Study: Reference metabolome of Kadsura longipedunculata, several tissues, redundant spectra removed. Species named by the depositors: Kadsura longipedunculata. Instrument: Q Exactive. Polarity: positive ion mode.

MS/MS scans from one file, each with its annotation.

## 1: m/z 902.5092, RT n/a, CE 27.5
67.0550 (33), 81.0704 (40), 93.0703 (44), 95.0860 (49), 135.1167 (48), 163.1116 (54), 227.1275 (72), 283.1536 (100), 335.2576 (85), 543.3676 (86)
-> Ion C45H76NO17+, likely [M+NH4]+ of C45H72O17; structure open. Estimated probability 0.93.
Peaks:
- 67.0550 C5H7+
- 81.0704 C6H9+
- 93.0703 C7H9+
- 95.0860 C7H11+
- 135.1167 C10H15+
- 163.1116 C11H15O+
- 227.1275 C12H19O4+
- 283.1536 C15H23O5+
- 335.2576 C21H35O3+
- 543.3676 C33H51O6+

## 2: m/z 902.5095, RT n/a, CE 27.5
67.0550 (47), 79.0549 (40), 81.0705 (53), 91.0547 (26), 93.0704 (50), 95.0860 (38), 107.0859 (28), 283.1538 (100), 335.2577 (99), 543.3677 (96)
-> Ion C45H76NO17+, likely [M+NH4]+ of C45H72O17; structure open. Estimated probability 0.94.
Peaks:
- 67.0550 C5H7+
- 79.0549 C6H7+
- 81.0705 C6H9+
- 91.0547 C7H7+
- 93.0704 C7H9+
- 95.0860 C7H11+
- 107.0859 C8H11+
- 283.1538 C15H23O5+
- 335.2577 C21H35O3+
- 543.3677 C33H51O6+

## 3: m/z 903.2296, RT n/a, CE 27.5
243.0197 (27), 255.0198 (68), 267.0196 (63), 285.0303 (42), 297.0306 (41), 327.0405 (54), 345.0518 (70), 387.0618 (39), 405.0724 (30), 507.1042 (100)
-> Not annotated.

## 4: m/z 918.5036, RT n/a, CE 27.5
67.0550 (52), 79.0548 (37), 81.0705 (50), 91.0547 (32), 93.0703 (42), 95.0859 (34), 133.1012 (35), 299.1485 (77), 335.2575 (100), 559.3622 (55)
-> Ion C45H76NO18+, likely [M+NH4]+ of C45H72O18; structure open. Estimated probability 0.90.
Peaks:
- 67.0550 C5H7+
- 79.0548 C6H7+
- 81.0705 C6H9+
- 91.0547 C7H7+
- 93.0703 C7H9+
- 95.0859 C7H11+
- 133.1012 C10H13+
- 299.1485 C15H23O6+
- 335.2575 C21H35O3+
- 559.3622 C33H51O7+

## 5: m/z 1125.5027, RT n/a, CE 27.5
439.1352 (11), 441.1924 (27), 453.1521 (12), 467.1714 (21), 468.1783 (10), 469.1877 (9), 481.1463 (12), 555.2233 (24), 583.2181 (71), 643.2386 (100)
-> Unassigned.
